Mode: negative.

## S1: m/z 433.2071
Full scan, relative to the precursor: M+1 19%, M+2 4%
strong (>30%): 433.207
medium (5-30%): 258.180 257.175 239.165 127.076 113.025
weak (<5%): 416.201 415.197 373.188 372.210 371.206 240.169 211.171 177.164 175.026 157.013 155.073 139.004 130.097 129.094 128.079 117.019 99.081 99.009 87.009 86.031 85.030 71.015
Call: Likely formula C20H34O10 ([M-H]-, ion C20H33O10-). Observed at 378 s. Energy setting: 15.
Assigned peaks: 71.015 C3H3O2-; 85.030 C4H5O2-; 87.009 C3H3O3-; 99.009 C4H3O3-; 99.081 C6H11O-; 113.025 C5H5O3-; 127.076 C7H11O2-; 157.013 C6H5O5-; 175.026 C6H7O6-; 177.164 C13H21-; 211.171 C13H23O2-; 239.165 C14H23O3-; 257.175 C14H25O4-; 371.206 C19H31O7- (loss of CH2O3); 373.188 C18H29O8- (loss of C2H4O2); 415.197 C20H31O9- (loss of H2O); 433.207 C20H33O10- (precursor)

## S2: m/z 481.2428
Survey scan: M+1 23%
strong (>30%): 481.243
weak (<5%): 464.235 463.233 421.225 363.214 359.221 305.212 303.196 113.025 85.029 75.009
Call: Composition C25H37O9-; not identified further. Observed at 386 s. Energy setting: 15.
Assigned peaks: 75.009 C2H3O3-; 85.029 C4H5O2-; 113.025 C5H5O3-; 303.196 C19H27O3-; 305.212 C19H29O3-; 359.221 C22H31O4-; 421.225 C23H33O7- (loss of C2H4O2); 463.233 C25H35O8- (loss of H2O); 481.243 C25H37O9- (precursor)

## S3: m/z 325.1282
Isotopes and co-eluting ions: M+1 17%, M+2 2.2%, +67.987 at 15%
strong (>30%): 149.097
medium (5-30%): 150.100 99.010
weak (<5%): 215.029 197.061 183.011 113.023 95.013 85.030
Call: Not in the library, but it fragments like Thymol-beta-D-glucoside (Cc1ccc(C(C)C)c(OC2OC(CO)C(O)C(O)C2O)c1) offset by +13.9793 = +O -H2. That gives C16H22O7 ([M-H]-). Probably CH2 oxidized to a carbonyl; the site is not known. The formula is firmer than the structure. Observed at 392 s. Energy setting: 15.
Assigned peaks: 85.030 C4H5O2-; 95.013 C5H3O2-; 99.010 C4H3O3-; 149.097 C10H13O-

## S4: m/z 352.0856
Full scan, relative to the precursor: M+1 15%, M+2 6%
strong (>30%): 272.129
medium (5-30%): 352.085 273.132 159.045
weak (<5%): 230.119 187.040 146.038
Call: Likely formula C16H19NO6S ([M-H]-, ion C16H18NO6S-). Observed at 400 s. Energy setting: 15.
Assigned peaks: 159.045 C10H7O2-; 272.129 C16H18NO3- (loss of SO3); 352.085 C16H18NO6S- (precursor)

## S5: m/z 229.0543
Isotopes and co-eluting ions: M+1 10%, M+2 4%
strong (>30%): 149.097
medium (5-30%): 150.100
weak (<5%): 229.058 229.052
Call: Likely formula C10H14O4S ([M-H]-, ion C10H13O4S-). Observed at 400 s. Energy setting: 15.
Assigned peaks: 149.097 C10H13O- (loss of SO3); 229.052 C10H13O4S- (precursor)
Chance of each structure for C10H14O4S [M-H]-: (2-methyl-5-propan-2-ylphenyl) hydrogen sulfate, Cc1ccc(C(C)C)cc1OS(=O)(=O)O, p=0.09; CC(C)(C)c1cccc(OS(=O)(=O)O)c1 (in silico), p=0.05; thymol sulfate, Cc1ccc(C(C)C)c(OS(=O)(=O)O)c1, p=0.04; (4-tert-butylphenyl) hydrogen sulfate, CC(C)(C)c1ccc(OS(=O)(=O)O)cc1 (in silico), p=0.03; none of these, p=0.79

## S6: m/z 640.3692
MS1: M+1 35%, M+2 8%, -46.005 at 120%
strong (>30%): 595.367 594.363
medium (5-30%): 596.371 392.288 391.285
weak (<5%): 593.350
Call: Composition C33H54NO11-; not identified further. Class: Steroids and steroid derivatives. Observed at 409 s. Energy setting: 15.
Assigned peaks: 391.285 C24H39O4-; 594.363 C32H52NO9- (loss of CH2O2)

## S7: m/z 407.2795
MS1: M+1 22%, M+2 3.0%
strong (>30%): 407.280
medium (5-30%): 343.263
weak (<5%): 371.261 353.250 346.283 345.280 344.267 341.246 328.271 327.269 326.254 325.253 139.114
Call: Composition C24H39O5-; not identified further. Class: Steroids and steroid derivatives. Observed at 412 s. Energy setting: 15.
Assigned peaks: 139.114 C9H15O-; 325.253 C23H33O- (loss of CH6O4); 327.269 C23H35O- (loss of CH4O4); 343.263 C23H35O2- (loss of CH2O2 + H2O); 345.280 C23H37O2- (loss of CH2O3); 353.250 C24H33O2- (loss of 3 H2O); 371.261 C24H35O3- (loss of 2 H2O); 407.280 C24H39O5- (precursor)

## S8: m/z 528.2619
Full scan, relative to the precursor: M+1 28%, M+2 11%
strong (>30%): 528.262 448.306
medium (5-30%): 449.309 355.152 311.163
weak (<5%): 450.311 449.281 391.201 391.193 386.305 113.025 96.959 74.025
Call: Likely formula C26H43NO8S ([M-H]-, ion C26H42NO8S-). Class: Steroids and steroid derivatives. Observed at 421 s. Energy setting: 15.
Assigned peaks: 96.959 HO4S-; 386.305 C25H40NO2-; 448.306 C26H42NO5- (loss of SO3); 528.262 C26H42NO8S- (precursor)
Chance of each structure for C26H43NO8S [M-H]-: CC(CCC(=O)NCC(=O)O)C1CCC2C3C(O)CC4CC(OS(=O)(=O)O)CCC4(C)C3CCC12C, p=0.16; none of these, p=0.84

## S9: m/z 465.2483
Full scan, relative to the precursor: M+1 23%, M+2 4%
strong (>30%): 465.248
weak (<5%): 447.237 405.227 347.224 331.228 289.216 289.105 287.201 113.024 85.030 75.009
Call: Composition C25H37O8-; not identified further. Class: Steroids and steroid derivatives. Observed at 428 s. Energy setting: 15.
Assigned peaks: 75.009 C2H3O3-; 85.030 C4H5O2-; 113.024 C5H5O3-; 287.201 C19H27O2-; 289.216 C19H29O2-; 331.228 C21H31O3-; 347.224 C21H31O4-; 405.227 C23H33O6- (loss of C2H4O2); 447.237 C25H35O7- (loss of H2O); 465.248 C25H37O8- (precursor)

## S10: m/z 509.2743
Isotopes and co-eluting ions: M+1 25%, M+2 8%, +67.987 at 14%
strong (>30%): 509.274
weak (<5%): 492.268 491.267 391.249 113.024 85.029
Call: Composition C27H41O9-; not identified further. Observed at 432 s. Energy setting: 15.
Assigned peaks: 85.029 C4H5O2-; 113.024 C5H5O3-; 391.249 C23H35O5-; 491.267 C27H39O8- (loss of H2O); 509.274 C27H41O9- (precursor)

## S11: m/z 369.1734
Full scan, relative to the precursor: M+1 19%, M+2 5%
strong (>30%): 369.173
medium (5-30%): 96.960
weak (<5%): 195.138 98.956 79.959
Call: Likely formula C19H30O5S ([M-H]-, ion C19H29O5S-). Observed at 435 s. Energy setting: 15.
Assigned peaks: 96.960 HO4S-; 369.173 C19H29O5S- (precursor)
Chance of each structure for C19H30O5S [M-H]-: epiandrosterone sulfate, CC12CCC3C(CCC4CC(OS(=O)(=O)O)CCC43C)C1CCC2=O, p=0.30; 4-androsten-3beta,17beta-diol 17-sulfate, CC12CCC(O)C=C1CCC1C2CCC2(C)C(OS(=O)(=O)O)CCC12, p=0.16; CC12CCCC1C1CC=C3CC(OS(=O)(=O)O)CC(O)C3(C)C1CC2, p=0.04; CC12CCCC1C1CC=C3CCCC(O)(OS(=O)(=O)O)C3(C)C1CC2, p=0.03; none of these, p=0.47

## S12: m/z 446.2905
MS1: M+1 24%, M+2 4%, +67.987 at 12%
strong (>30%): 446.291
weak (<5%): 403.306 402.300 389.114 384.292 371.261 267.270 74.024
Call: Likely formula C26H41NO5 ([M-H]-, ion C26H40NO5-). Class: Steroids and steroid derivatives. Observed at 440 s. Energy setting: 15.
Assigned peaks: 74.024 C2H4NO2-; 267.270 C18H35O-; 371.261 C24H35O3- (loss of C2H5NO2); 384.292 C25H38NO2- (loss of CH2O3); 402.300 C25H40NO3- (loss of CO2); 446.291 C26H40NO5- (precursor)
Chance of each structure for C26H41NO5 [M-H]-: 7-oxo-glycolithocholate, CC(CCC(=O)NCC(=O)O)C1CCC2C3C(=O)CC4CC(O)CCC4(C)C3CCC12C, p=0.08; CC(CCC(=O)NCC(=O)O)C1CCC2C3CCC4CC(=O)CCC4(C)C3CC(O)C12C (in silico), p=0.03; none of these, p=0.89

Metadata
MS platform: Waters SYNAPT G2-S
